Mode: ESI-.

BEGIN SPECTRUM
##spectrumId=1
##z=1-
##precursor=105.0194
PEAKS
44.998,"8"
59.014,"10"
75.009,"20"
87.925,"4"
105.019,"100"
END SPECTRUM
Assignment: The ion is C3H5O4-. Class: Organooxygen compounds. Estimated probability 1.00. Elutes at 14 s. Energy setting: 30.
Peaks:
- m/z 44.998 CHO2- (loss of C2H4O2)
- m/z 59.014 C2H3O2- (loss of CH2O2)
- m/z 75.009 C2H3O3- (loss of CH2O)
- m/z 105.019 C3H5O4- (precursor)

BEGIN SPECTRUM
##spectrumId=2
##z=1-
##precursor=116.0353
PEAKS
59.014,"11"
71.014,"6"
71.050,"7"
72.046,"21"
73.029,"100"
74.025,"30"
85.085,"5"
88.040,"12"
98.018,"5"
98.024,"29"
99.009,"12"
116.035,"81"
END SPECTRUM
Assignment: Ion C4H6NO3-, likely [M-H]- of C4H7NO3; structure open. Estimated probability 0.99. Elutes at 20 s. Energy setting: 30.
Ranked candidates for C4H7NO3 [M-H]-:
- Succinamic acid, NC(=O)CCC(=O)O, p=10%
- something else, p=90%
Peaks:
- m/z 59.014 C2H3O2- (loss of C2H3NO)
- m/z 71.014 C3H3O2- (loss of CH3NO)
- m/z 72.046 C3H6NO- (loss of CO2)
- m/z 73.029 C3H5O2- (loss of HNCO)
- m/z 74.025 C2H4NO2- (loss of C2H2O)
- m/z 88.040 C3H6NO2- (loss of CO)
- m/z 98.024 C4H4NO2- (loss of H2O)
- m/z 99.009 C4H3O3- (loss of NH3)
- m/z 116.035 C4H6NO3- (precursor)

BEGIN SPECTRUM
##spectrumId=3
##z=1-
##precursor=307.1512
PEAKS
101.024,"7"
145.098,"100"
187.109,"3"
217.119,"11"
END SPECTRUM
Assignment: The ion is C12H23N2O7-. Estimated probability 1.00. Elutes at 32 s. Energy setting: 30.
Peaks:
- m/z 101.024 C4H5O3-
- m/z 145.098 C6H13N2O2-
- m/z 217.119 C9H17N2O4- (loss of C3H6O3)

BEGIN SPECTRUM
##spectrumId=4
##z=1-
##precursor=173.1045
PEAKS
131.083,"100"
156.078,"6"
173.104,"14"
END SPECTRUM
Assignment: Arginine, NC(N)=NCCCC(N)C(=O)O; C6H14N4O2, [M-H]-. No standard was run. Estimated probability 0.92. Elutes at 33 s. Energy setting: 30.
Ranked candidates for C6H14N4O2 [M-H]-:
- Arginine, NC(N)=NCCCC(N)C(=O)O, p=92%
- something else, p=8%
Peaks:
- m/z 131.083 C5H11N2O2- (loss of CH2N2)
- m/z 156.078 C6H10N3O2- (loss of NH3)
- m/z 173.104 C6H13N4O2- (precursor)

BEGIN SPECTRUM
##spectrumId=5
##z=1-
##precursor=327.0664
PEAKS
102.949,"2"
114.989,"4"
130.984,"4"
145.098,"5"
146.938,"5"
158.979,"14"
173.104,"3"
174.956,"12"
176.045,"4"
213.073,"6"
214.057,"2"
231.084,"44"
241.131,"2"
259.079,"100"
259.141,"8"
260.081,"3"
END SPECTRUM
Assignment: No annotation. Elutes at 33 s. Energy setting: 30.

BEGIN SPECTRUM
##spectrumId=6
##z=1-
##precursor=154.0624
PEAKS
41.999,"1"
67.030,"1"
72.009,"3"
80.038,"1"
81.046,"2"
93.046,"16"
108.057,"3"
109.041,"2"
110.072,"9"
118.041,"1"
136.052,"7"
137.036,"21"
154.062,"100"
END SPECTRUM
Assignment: histidine, C6H9N3O2, [M-H]-, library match (level 2). SMILES NC(Cc1c[nH]cn1)C(=O)O. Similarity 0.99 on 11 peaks. Elutes at 33 s. Energy setting: 30.
Peaks:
- m/z 41.999 CNO-
- m/z 67.030 C3H3N2- (loss of C3H5NO2)
- m/z 72.009 C2H2NO2- (loss of C4H6N2)
- m/z 81.046 C4H5N2- from *Cc1c[nH]cn1
- m/z 93.046 C5H5N2- (loss of CH3NO2)
- m/z 108.057 C5H6N3- (loss of CH2O2)
- m/z 109.041 C5H5N2O- (loss of CH3NO)
- m/z 110.072 C5H8N3- (loss of CO2)
- m/z 136.052 C6H6N3O- (loss of H2O)
- m/z 137.036 C6H5N2O2- (loss of NH3)
- m/z 154.062 C6H8N3O2- (precursor)

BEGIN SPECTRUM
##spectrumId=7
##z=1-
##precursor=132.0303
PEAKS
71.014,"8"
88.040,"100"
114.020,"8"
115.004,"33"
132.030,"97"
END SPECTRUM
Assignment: Aspartic acid, NC(CC(=O)O)C(=O)O; C4H7NO4, [M-H]-. No standard was run. Estimated probability 0.97. Elutes at 36 s. Energy setting: 30.
Ranked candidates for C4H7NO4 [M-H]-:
- Aspartic acid, NC(CC(=O)O)C(=O)O, p=97%
- something else, p=3%
Peaks:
- m/z 71.014 C3H3O2- (loss of CH3NO2)
- m/z 88.040 C3H6NO2- (loss of CO2)
- m/z 114.020 C4H4NO3- (loss of H2O)
- m/z 115.004 C4H3O4- (loss of NH3)
- m/z 132.030 C4H6NO4- (precursor)

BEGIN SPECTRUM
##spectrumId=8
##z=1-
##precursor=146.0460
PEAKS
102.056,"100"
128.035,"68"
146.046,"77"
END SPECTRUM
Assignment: glutamic acid, NC(CCC(=O)O)C(=O)O; C5H9NO4, [M-H]-. No standard was run. Estimated probability 0.96. Elutes at 37 s. Energy setting: 30.
Ranked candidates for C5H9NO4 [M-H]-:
- glutamic acid, NC(CCC(=O)O)C(=O)O, p=96%
- something else, p=4%
Peaks:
- m/z 102.056 C4H8NO2- (loss of CO2)
- m/z 128.035 C5H6NO3- (loss of H2O)
- m/z 146.046 C5H8NO4- (precursor)

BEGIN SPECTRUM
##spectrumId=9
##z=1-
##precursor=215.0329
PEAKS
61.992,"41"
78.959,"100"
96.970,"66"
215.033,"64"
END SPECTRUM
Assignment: Ion C5H12O7P-, likely [M-H]- of C5H13O7P; structure open. Estimated probability 0.98. Elutes at 37 s. Energy setting: 30.
Ranked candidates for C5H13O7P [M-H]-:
- 2-C-Methylerythritol 4-phosphate, CC(O)(CO)C(O)COP(=O)(O)O, p=38%
- [2-hydroxy-3-(2-hydroxyethoxy)propyl] dihydrogen phosphate, O=P(O)(O)OCC(O)COCCO, p=7%
- [(2R,3S)-2,3-dihydroxy-4-methoxybutyl] dihydrogen phosphate, COCC(O)C(O)COP(=O)(O)O, p=5%
- 1-hydroxy-pentane-3,4-diol-5-phosphate, O=P(O)(O)OCC(O)C(O)CCO, p=4%
- something else, p=46%
Peaks:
- m/z 78.959 O3P-
- m/z 96.970 H2O4P-
- m/z 215.033 C5H12O7P- (precursor)

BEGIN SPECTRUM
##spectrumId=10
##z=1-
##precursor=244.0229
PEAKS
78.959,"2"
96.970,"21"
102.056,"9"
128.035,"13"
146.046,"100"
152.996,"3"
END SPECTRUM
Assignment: Tentative composition C5H11NO8P-. Estimated probability 0.72. Elutes at 37 s. Energy setting: 30.
Peaks:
- m/z 96.970 H2O4P-
- m/z 102.056 C4H8NO2-
- m/z 128.035 C5H6NO3-
- m/z 146.046 C5H8NO4- (loss of H3PO4)

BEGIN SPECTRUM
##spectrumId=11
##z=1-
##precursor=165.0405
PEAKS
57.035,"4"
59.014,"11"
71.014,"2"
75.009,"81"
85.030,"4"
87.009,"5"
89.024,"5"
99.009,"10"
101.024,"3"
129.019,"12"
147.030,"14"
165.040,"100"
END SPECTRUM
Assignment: The ion is C5H9O6-. Estimated probability 1.00. Elutes at 38 s. Energy setting: 30.
Peaks:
- m/z 57.035 C3H5O-
- m/z 59.014 C2H3O2-
- m/z 75.009 C2H3O3- (loss of C3H6O3)
- m/z 85.030 C4H5O2- (loss of CH4O4)
- m/z 87.009 C3H3O3- (loss of C2H6O3)
- m/z 89.024 C3H5O3- (loss of C2H4O3)
- m/z 99.009 C4H3O3- (loss of CH6O3)
- m/z 129.019 C5H5O4- (loss of 2 H2O)
- m/z 147.030 C5H7O5- (loss of H2O)
- m/z 165.040 C5H9O6- (precursor)

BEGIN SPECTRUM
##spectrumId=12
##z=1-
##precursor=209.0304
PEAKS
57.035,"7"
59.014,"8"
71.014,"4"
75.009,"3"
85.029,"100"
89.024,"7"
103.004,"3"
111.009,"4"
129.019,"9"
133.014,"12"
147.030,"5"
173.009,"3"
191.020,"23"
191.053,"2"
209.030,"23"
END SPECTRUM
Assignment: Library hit: Mucic acid; C6H10O8; [M-H]-; O=C(O)C(O)C(O)C(O)C(O)C(=O)O. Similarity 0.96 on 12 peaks. Elutes at 38 s. Energy setting: 30.
Peaks:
- m/z 57.035 C3H5O-
- m/z 59.014 C2H3O2- acetate or sugar cross-ring ion
- m/z 71.014 C3H3O2-
- m/z 75.009 C2H3O3-
- m/z 85.029 C4H5O2-
- m/z 89.024 C3H5O3-
- m/z 103.004 C3H3O4-
- m/z 129.019 C5H5O4- (loss of CH4O4)
- m/z 133.014 C4H5O5- from *C(O)C(O)C(O)C(=O)O
- m/z 147.030 C5H7O5- (loss of CH2O3)
- m/z 191.020 C6H7O7- (loss of H2O)
- m/z 209.030 C6H9O8- (precursor)

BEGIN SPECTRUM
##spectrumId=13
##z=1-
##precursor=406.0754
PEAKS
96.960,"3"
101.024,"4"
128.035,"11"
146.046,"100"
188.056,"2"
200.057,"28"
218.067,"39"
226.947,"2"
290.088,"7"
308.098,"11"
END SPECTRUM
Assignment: Formula only (level 4): C11H22NO13P, [M-H]-. Elutes at 38 s. Energy setting: 30.
Peaks:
- m/z 101.024 C4H5O3-
- m/z 128.035 C5H6NO3-
- m/z 146.046 C5H8NO4-
- m/z 200.057 C8H10NO5-
- m/z 218.067 C8H12NO6-
- m/z 308.098 C11H18NO9- (loss of H3PO4)

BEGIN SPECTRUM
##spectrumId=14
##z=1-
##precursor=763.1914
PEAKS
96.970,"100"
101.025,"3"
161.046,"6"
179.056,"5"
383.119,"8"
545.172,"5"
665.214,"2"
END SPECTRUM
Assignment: No annotation. Elutes at 38 s. Energy setting: 30.

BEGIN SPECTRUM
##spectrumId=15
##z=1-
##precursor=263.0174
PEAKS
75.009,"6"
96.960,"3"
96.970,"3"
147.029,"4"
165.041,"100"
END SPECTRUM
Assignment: Formula C5H13O10P ([M-H]-), rings plus double bonds: 0. No structure assigned. Elutes at 39 s. Energy setting: 30.
Peaks:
- m/z 75.009 C2H3O3-
- m/z 165.041 C5H9O6- (loss of H3PO4)

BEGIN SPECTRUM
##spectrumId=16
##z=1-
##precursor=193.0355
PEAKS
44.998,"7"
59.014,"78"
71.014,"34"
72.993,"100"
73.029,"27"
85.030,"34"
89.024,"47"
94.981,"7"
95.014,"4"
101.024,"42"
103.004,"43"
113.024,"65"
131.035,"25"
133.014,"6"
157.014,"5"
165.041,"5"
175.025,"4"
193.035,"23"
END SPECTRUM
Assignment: The ion is C6H9O7-. Estimated probability 1.00. Elutes at 39 s. Energy setting: 30.
Peaks:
- m/z 44.998 CHO2-
- m/z 59.014 C2H3O2-
- m/z 71.014 C3H3O2-
- m/z 72.993 C2HO3-
- m/z 73.029 C3H5O2-
- m/z 85.030 C4H5O2-
- m/z 89.024 C3H5O3-
- m/z 95.014 C5H3O2- (loss of CH6O5)
- m/z 101.024 C4H5O3- (loss of C2H4O4)
- m/z 103.004 C3H3O4- (loss of C3H6O3)
- m/z 113.024 C5H5O3- (loss of CH4O4)
- m/z 131.035 C5H7O4- (loss of CH2O3)
- m/z 133.014 C4H5O5- (loss of C2H4O2)
- m/z 157.014 C6H5O5- (loss of 2 H2O)
- m/z 165.041 C5H9O6- (loss of CO)
- m/z 175.025 C6H7O6- (loss of H2O)
- m/z 193.035 C6H9O7- (precursor)

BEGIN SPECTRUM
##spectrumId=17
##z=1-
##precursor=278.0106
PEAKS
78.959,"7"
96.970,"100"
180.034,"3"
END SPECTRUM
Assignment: Ion C5H13NO8PS-, likely [M-H]- of C5H14NO8PS; structure open. Estimated probability 0.96. Elutes at 40 s. Energy setting: 30.
Ranked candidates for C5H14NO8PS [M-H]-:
- CS(=O)(=O)NCC(O)C(O)COP(=O)(O)O (in silico), p=8%
- O=P(O)(O)OCC(O)CNCCS(=O)(=O)O (in silico), p=6%
- something else, p=86%
Peaks:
- m/z 78.959 O3P-
- m/z 96.970 H2O4P-

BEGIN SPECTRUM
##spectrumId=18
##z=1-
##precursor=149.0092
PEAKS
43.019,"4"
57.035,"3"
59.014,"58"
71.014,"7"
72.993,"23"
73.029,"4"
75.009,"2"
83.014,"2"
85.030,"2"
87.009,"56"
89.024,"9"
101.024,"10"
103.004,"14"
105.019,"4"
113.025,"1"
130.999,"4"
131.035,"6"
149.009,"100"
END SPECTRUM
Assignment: Neutral formula C4H6O6 ([M-H]-); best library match Tartaric acid, SMILES O=C(O)C(O)C(O)C(=O)O. A positional isomer or stereoisomer could give the same spectrum. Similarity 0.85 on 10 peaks. Elutes at 40 s. Energy setting: 30.
Peaks:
- m/z 43.019 C2H3O-
- m/z 59.014 C2H3O2- acetate or sugar cross-ring ion
- m/z 72.993 C2HO3- (loss of C2H4O3)
- m/z 75.009 C2H3O3- (loss of C2H2O3)
- m/z 87.009 C3H3O3- (loss of CH2O3)
- m/z 103.004 C3H3O4- (loss of CH2O2)
- m/z 105.019 C3H5O4- (loss of CO2)
- m/z 130.999 C4H3O5- (loss of H2O)
- m/z 149.009 C4H5O6- (precursor)

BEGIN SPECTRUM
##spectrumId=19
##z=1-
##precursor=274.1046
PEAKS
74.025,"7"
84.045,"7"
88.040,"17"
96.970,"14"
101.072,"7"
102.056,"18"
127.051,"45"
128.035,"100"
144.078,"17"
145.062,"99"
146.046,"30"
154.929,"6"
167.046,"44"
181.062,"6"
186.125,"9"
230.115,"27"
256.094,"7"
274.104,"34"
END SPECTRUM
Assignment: Ion C10H16N3O6-, likely [M-H]- of C10H17N3O6; structure open. Estimated probability 1.00. Elutes at 41 s. Energy setting: 30.
Ranked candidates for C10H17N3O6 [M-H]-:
- Ala-Gly-Glu, CC(N)C(=O)NCC(=O)NC(CCC(=O)O)C(=O)O, p=18%
- Gly-Ala-Glu, CC(NC(=O)CN)C(=O)NC(CCC(=O)O)C(=O)O, p=4%
- something else, p=78%
Peaks:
- m/z 74.025 C2H4NO2-
- m/z 84.045 C4H6NO-
- m/z 88.040 C3H6NO2-
- m/z 101.072 C4H9N2O-
- m/z 102.056 C4H8NO2-
- m/z 127.051 C5H7N2O2-
- m/z 128.035 C5H6NO3-
- m/z 144.078 C5H10N3O2-
- m/z 145.062 C5H9N2O3-
- m/z 146.046 C5H8NO4-
- m/z 167.046 C7H7N2O3-
- m/z 181.062 C8H9N2O3- (loss of C2H7NO3)
- m/z 186.125 C8H16N3O2- (loss of C2O4)
- m/z 230.115 C9H16N3O4- (loss of CO2)
- m/z 256.094 C10H14N3O5- (loss of H2O)
- m/z 274.104 C10H16N3O6- (precursor)

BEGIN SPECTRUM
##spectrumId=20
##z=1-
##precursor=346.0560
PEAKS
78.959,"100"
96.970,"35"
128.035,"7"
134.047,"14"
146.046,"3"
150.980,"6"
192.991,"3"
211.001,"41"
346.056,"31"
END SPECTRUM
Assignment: 3'-AMP, Nc1ncnc2c1ncn2C1OC(CO)C(OP(=O)(O)O)C1O or a close isomer (C10H14N5O7P, [M-H]-). Estimated probability 0.95. Elutes at 42 s. Energy setting: 30.
Ranked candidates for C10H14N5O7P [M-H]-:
- 2'-Adenylic acid, Nc1ncnc2c1ncn2C1OC(CO)C(O)C1OP(=O)(O)O, p=30%
- 3'-AMP, Nc1ncnc2c1ncn2C1OC(CO)C(OP(=O)(O)O)C1O, p=30%
- adenosine 5'-monophosphate, Nc1ncnc2c1ncn2C1OC(COP(=O)(O)O)C(O)C1O, p=5%
- Nc1ncnc2c1ncn2C1OC(CO)C2OP(O)(O)(O)OC21, p=4%
- something else, p=31%
Peaks:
- m/z 78.959 O3P-
- m/z 96.970 H2O4P-
- m/z 128.035 C5H6NO3-
- m/z 134.047 C5H4N5-
- m/z 150.980 C3H4O5P-
- m/z 211.001 C5H8O7P-
- m/z 346.056 C10H13N5O7P- (precursor)

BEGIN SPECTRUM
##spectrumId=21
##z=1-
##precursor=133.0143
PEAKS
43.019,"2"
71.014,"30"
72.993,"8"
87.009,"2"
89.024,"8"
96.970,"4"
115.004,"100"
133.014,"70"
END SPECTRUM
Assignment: Neutral formula C4H6O5 ([M-H]-); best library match Malic acid, SMILES C(=O)(O)CC(O)C(=O)O. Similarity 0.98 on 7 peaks. Elutes at 42 s. Energy setting: 30.
Peaks:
- m/z 43.019 C2H3O- (loss of C2H2O4)
- m/z 71.014 C3H3O2- (loss of CH2O3)
- m/z 72.993 C2HO3- (loss of C2H4O2)
- m/z 87.009 C3H3O3- (loss of CH2O2)
- m/z 89.024 C3H5O3- (loss of CO2)
- m/z 115.004 C4H3O4- (loss of H2O)
- m/z 133.014 C4H5O5- (precursor)

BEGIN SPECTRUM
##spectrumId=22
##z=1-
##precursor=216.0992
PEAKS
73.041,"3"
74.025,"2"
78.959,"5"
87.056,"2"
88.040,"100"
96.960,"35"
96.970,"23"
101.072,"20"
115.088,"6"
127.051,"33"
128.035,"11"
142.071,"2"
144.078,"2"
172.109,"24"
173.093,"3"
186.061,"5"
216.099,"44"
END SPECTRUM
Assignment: Ion C8H14N3O4-, likely [M-H]- of C8H15N3O4; structure open. Estimated probability 1.00. Elutes at 42 s. Energy setting: 30.
Peaks:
- m/z 88.040 C3H6NO2-
- m/z 101.072 C4H9N2O-
- m/z 115.088 C5H11N2O-
- m/z 127.051 C5H7N2O2- (loss of C3H7NO2)
- m/z 128.035 C5H6NO3- (loss of C3H8N2O)
- m/z 172.109 C7H14N3O2- (loss of CO2)
- m/z 216.099 C8H14N3O4- (precursor)

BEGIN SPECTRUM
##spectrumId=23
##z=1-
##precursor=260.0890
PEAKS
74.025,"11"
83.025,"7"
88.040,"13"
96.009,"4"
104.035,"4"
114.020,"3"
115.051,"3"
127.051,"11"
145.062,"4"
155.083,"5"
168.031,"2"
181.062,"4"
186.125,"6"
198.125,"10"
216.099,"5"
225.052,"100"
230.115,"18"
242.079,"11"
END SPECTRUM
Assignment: Ion C9H14N3O6-, likely [M-H]- of C9H15N3O6; structure open. Estimated probability 1.00. Elutes at 42 s. Energy setting: 30.
Peaks:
- m/z 74.025 C2H4NO2-
- m/z 83.025 C3H3N2O-
- m/z 88.040 C3H6NO2-
- m/z 127.051 C5H7N2O2-
- m/z 155.083 C7H11N2O2-
- m/z 216.099 C8H14N3O4- (loss of CO2)
- m/z 225.052 C9H9N2O5- (loss of H2O + NH3)
- m/z 242.079 C9H12N3O5- (loss of H2O)

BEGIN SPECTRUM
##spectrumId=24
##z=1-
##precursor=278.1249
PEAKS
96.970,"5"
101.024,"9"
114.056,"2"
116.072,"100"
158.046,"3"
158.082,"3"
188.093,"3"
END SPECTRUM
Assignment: The ion is C11H20NO7-. Estimated probability 1.00. Elutes at 42 s. Energy setting: 30.
Peaks:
- m/z 101.024 C4H5O3-
- m/z 116.072 C5H10NO2-

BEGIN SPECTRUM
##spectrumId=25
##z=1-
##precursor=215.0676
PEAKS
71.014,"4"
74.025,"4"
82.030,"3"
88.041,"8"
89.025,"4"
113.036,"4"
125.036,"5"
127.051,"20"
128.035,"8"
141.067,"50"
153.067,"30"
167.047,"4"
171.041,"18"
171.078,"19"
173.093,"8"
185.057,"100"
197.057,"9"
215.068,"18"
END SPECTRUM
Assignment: Ion C8H11N2O5-, likely [M-H]- of C8H12N2O5; structure open. Class: Carboxylic acids and derivatives. Estimated probability 0.99. Elutes at 43 s. Energy setting: 30.
Ranked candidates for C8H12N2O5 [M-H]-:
- O=C1CCC(C(=O)NC(CO)C(=O)O)N1, p=22%
- 3-[5-(hydroxymethyl)-3,6-dioxopiperazin-2-yl]propanoic acid, O=C(O)CCC1NC(=O)C(CO)NC1=O (in silico), p=8%
- something else, p=70%
Peaks:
- m/z 71.014 C3H3O2-
- m/z 88.041 C3H6NO2-
- m/z 113.036 C4H5N2O2-
- m/z 125.036 C5H5N2O2- (loss of C3H6O3)
- m/z 127.051 C5H7N2O2- (loss of C3H4O3)
- m/z 128.035 C5H6NO3- (loss of C3H5NO2)
- m/z 141.067 C6H9N2O2- (loss of C2H2O3)
- m/z 153.067 C7H9N2O2- (loss of CH2O3)
- m/z 167.047 C7H7N2O3- (loss of CH4O2)
- m/z 171.041 C6H7N2O4- (loss of C2H4O)
- m/z 171.078 C7H11N2O3- (loss of CO2)
- m/z 185.057 C7H9N2O4- (loss of CH2O)
- m/z 197.057 C8H9N2O4- (loss of H2O)
- m/z 215.068 C8H11N2O5- (precursor)

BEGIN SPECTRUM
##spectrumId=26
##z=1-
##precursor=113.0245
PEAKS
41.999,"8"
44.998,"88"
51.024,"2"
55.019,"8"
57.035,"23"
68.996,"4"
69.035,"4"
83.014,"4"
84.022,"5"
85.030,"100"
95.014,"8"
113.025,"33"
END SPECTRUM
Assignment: The ion is C5H5O3-. May be an in-source fragment. Estimated probability 1.00. Elutes at 43 s. Energy setting: 30.
Peaks:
- m/z 44.998 CHO2- (loss of C4H4O)
- m/z 55.019 C3H3O- (loss of C2H2O2)
- m/z 57.035 C3H5O- (loss of C2O2)
- m/z 69.035 C4H5O- (loss of CO2)
- m/z 83.014 C4H3O2- (loss of CH2O)
- m/z 85.030 C4H5O2- (loss of CO)
- m/z 95.014 C5H3O2- (loss of H2O)
- m/z 113.025 C5H5O3- (precursor)

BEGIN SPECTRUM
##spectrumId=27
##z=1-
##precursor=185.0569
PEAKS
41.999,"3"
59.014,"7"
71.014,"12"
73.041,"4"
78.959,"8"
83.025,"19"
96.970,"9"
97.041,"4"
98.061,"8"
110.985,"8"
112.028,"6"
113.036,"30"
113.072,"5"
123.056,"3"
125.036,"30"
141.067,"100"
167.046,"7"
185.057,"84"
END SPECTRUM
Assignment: The ion is C7H9N2O4-. Class: Carboxylic acids and derivatives. Estimated probability 1.00. Elutes at 43 s. Energy setting: 30.
Peaks:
- m/z 59.014 C2H3O2-
- m/z 71.014 C3H3O2-
- m/z 83.025 C3H3N2O-
- m/z 98.061 C5H8NO- (loss of C2HNO3)
- m/z 113.036 C4H5N2O2- (loss of C3H4O2)
- m/z 113.072 C5H9N2O- (loss of C2O3)
- m/z 125.036 C5H5N2O2- (loss of C2H4O2)
- m/z 141.067 C6H9N2O2- (loss of CO2)
- m/z 167.046 C7H7N2O3- (loss of H2O)
- m/z 185.057 C7H9N2O4- (precursor)

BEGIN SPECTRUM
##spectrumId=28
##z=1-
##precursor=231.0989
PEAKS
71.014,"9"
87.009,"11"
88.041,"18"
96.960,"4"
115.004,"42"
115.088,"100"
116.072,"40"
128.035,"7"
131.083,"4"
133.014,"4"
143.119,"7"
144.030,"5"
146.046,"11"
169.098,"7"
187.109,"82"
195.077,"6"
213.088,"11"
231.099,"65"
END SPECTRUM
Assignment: The ion is C9H15N2O5-. Class: Carboxylic acids and derivatives. Estimated probability 1.00. Elutes at 43 s. Energy setting: 30.
Peaks:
- m/z 71.014 C3H3O2-
- m/z 87.009 C3H3O3-
- m/z 88.041 C3H6NO2-
- m/z 115.004 C4H3O4-
- m/z 115.088 C5H11N2O-
- m/z 116.072 C5H10NO2-
- m/z 128.035 C5H6NO3-
- m/z 133.014 C4H5O5- (loss of C5H10N2)
- m/z 143.119 C7H15N2O- (loss of C2O4)
- m/z 144.030 C5H6NO4- (loss of C4H9NO)
- m/z 146.046 C5H8NO4- (loss of C4H7NO)
- m/z 169.098 C8H13N2O2- (loss of CH2O3)
- m/z 187.109 C8H15N2O3- (loss of CO2)
- m/z 195.077 C9H11N2O3- (loss of 2 H2O)
- m/z 213.088 C9H13N2O4- (loss of H2O)
- m/z 231.099 C9H15N2O5- (precursor)

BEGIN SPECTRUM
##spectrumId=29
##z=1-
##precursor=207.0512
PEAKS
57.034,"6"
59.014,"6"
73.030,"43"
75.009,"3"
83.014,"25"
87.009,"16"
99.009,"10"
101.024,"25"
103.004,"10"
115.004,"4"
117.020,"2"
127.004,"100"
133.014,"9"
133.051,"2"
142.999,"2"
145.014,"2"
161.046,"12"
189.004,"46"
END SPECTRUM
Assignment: The ion is C7H11O7-. Estimated probability 1.00. Elutes at 44 s. Energy setting: 30.
Peaks:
- m/z 57.034 C3H5O-
- m/z 59.014 C2H3O2-
- m/z 73.030 C3H5O2-
- m/z 83.014 C4H3O2-
- m/z 87.009 C3H3O3-
- m/z 99.009 C4H3O3-
- m/z 101.024 C4H5O3-
- m/z 103.004 C3H3O4-
- m/z 115.004 C4H3O4- (loss of C3H8O3)
- m/z 127.004 C5H3O4- (loss of C2H8O3)
- m/z 133.014 C4H5O5- (loss of C3H6O2)
- m/z 161.046 C6H9O5- (loss of CH2O2)

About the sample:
Sample origin: Lacticaseibacillus casei
Instrument: Thermo Orbitrap Exploris 120
Study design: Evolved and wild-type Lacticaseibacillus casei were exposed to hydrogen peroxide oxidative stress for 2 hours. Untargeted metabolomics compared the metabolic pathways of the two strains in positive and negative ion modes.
Medium: MRS
Treatment: hydrogen peroxide oxidative stress
Time: 2 hours
Genotype: wild type
Dose: 1.5 mM
Material: bacterial cells
Method: negative ion mode, reversed phase
Title: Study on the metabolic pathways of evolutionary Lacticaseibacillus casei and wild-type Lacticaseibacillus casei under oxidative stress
